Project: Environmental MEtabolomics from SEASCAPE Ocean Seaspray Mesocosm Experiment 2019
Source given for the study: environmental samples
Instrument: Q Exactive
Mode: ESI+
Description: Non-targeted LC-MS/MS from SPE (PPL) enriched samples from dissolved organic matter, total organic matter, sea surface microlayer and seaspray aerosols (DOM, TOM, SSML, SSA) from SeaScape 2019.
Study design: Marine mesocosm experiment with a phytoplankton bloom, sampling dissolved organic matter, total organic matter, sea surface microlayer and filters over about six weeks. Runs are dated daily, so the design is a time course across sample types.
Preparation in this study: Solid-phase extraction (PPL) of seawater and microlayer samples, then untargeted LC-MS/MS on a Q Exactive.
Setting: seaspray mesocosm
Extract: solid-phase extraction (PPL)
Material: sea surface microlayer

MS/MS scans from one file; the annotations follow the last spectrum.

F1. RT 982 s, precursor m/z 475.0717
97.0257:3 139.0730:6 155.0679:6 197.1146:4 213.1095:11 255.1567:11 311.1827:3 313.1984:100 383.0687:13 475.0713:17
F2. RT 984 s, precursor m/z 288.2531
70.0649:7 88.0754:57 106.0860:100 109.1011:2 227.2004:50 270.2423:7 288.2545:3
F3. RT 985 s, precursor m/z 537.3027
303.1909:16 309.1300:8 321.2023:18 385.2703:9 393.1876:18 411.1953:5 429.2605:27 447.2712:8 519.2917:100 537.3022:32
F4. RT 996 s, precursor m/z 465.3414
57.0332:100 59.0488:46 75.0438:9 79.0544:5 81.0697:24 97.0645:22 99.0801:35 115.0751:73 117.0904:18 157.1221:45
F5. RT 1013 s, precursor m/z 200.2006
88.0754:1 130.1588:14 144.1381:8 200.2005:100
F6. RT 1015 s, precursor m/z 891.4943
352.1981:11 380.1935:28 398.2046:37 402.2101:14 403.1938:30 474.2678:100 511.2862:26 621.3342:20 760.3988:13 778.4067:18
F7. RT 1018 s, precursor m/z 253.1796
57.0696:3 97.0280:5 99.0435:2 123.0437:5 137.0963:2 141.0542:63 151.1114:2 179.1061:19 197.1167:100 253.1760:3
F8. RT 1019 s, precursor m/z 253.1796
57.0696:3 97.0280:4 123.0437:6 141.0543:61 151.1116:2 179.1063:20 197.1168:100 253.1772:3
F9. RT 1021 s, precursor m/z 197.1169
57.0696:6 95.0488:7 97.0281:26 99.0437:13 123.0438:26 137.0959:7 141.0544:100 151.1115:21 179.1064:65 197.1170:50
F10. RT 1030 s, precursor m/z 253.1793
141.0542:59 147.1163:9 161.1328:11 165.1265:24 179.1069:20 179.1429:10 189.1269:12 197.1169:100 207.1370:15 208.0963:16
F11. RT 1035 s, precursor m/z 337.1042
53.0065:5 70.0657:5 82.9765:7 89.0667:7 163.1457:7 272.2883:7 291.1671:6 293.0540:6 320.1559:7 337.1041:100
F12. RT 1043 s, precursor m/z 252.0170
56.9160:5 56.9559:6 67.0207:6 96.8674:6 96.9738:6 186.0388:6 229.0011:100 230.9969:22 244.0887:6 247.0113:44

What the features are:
F1 (475.0717): No confident match or formula.
F2 (288.2531): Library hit: Lauryl diethanolamide; C16H33NO3; [M+H]+; CCCCCCCCCCCC(=O)N(CCO)CCO. Branching and double-bond position are not determined by this spectrum.
Assigned peaks: m/z 288.2545 precursor; m/z 270.2423 C16H32NO2+ (loss of H2O); m/z 227.2004 C14H27O2+ (loss of C2H7NO); m/z 109.1011 C8H13+; m/z 106.0860 C4H12NO2+; m/z 88.0754 C4H10NO+; m/z 70.0649 C4H8N+
F3 (537.3027): C27H46NaO9+; most likely C27H46O9 as [M+Na]+. No structure assigned. Confidence 0.99.
Assigned peaks: m/z 537.3022 precursor; m/z 519.2917 C27H44NaO8+ (loss of H2O); m/z 393.1876 C19H30NaO7+; m/z 385.2703 C23H38NaO3+; m/z 321.2023 C17H30NaO4+; m/z 309.1300 C14H22NaO6+
F4 (465.3414): C24H49O8+; most likely C24H48O8 as [M+H]+. No structure assigned.
Assigned peaks: m/z 157.1221 C9H17O2+; m/z 117.0904 C6H13O2+; m/z 115.0751 C6H11O2+; m/z 99.0801 C6H11O+; m/z 97.0645 C6H9O+; m/z 81.0697 C6H9+; m/z 79.0544 C6H7+; m/z 75.0438 C3H7O2+; m/z 59.0488 C3H7O+; m/z 57.0332 C3H5O+
Ranked candidates: C=CCOCC(C)OCC(C)OCC(C)OCC(C)OCC(C)OCC(C)OCC(C)O as [M+H]+ (in silico): 0.16; PPG (8), CC(O)COC(C)COC(C)COC(C)COC(C)COC(C)COC(C)COC(C)CO as [M+H-H2O]+: 0.10; none of these: 0.74
F5 (200.2006): C12H26NO+; most likely C12H25NO as [M+H]+. No structure assigned.
Assigned peaks: m/z 200.2005 precursor; m/z 144.1381 C8H18NO+ (loss of C4H8); m/z 130.1588 C8H20N+ (loss of C4H6O); m/z 88.0754 C4H10NO+
Ranked candidates for C12H25NO [M+H]+: N,N-dibutylbutanamide, CCCCN(CCCC)C(=O)CCC: 0.28; N,N-dibutyl-2-methylpropanamide, CCCCN(CCCC)C(=O)C(C)C: 0.14; none of these: 0.58
F6 (891.4943): Unknown.
F7 (253.1796): C15H25O3+; most likely C15H24O3 as [M+H]+. No structure assigned. Confidence 0.95.
Assigned peaks: m/z 197.1167 C11H17O3+ (loss of C4H8); m/z 179.1061 C11H15O2+ (loss of C4H10O); m/z 141.0542 C7H9O3+; m/z 123.0437 C7H7O2+; m/z 97.0280 C5H5O2+
Ranked candidates for C15H24O3 [M+H]+: 5,7-ditert-butyl-8-oxabicyclo[3.2.1]octane-3,6-dione, CC(C)(C)C1C(=O)C2(C(C)(C)C)CC(=O)CC1O2: 0.09; CC(C)(C)CC(=O)C=CC=CC(=O)OC(C)(C)C (in silico): 0.04; none of these: 0.87
F8 (253.1796): C15H25O3+; most likely C15H24O3 as [M+H]+. No structure assigned. Confidence 0.95.
Assigned peaks: m/z 253.1772 precursor; m/z 197.1168 C11H17O3+ (loss of C4H8); m/z 179.1063 C11H15O2+ (loss of C4H10O); m/z 141.0543 C7H9O3+; m/z 123.0437 C7H7O2+; m/z 97.0280 C5H5O2+
Ranked candidates for C15H24O3 [M+H]+: 5,7-ditert-butyl-8-oxabicyclo[3.2.1]octane-3,6-dione, CC(C)(C)C1C(=O)C2(C(C)(C)C)CC(=O)CC1O2: 0.09; CC(C)(C)CC(=O)C=CC=CC(=O)OC(C)(C)C (in silico): 0.04; none of these: 0.87
F9 (197.1169): The ion is C11H17O3+.
Assigned peaks: m/z 197.1170 precursor; m/z 179.1064 C11H15O2+ (loss of H2O); m/z 151.1115 C10H15O+ (loss of CH2O2); m/z 141.0544 C7H9O3+ (loss of C4H8); m/z 137.0959 C9H13O+ (loss of C2H4O2); m/z 123.0438 C7H7O2+ (loss of C4H10O); m/z 99.0437 C5H7O2+ (loss of C6H10O); m/z 97.0281 C5H5O2+; m/z 95.0488 C6H7O+; m/z 57.0696 C4H9+
F10 (253.1793): C15H25O3+; most likely C15H24O3 as [M+H]+. No structure assigned.
Assigned peaks: m/z 207.1370 C13H19O2+ (loss of C2H6O); m/z 197.1169 C11H17O3+ (loss of C4H8); m/z 189.1269 C13H17O+ (loss of C2H8O2); m/z 179.1429 C12H19O+ (loss of C3H6O2); m/z 179.1069 C11H15O2+ (loss of C4H10O); m/z 165.1265 C11H17O+ (loss of C4H8O2); m/z 161.1328 C12H17+ (loss of C3H8O3); m/z 147.1163 C11H15+; m/z 141.0542 C7H9O3+
F11 (337.1042): Not annotated.
F12 (252.0170): Unknown.
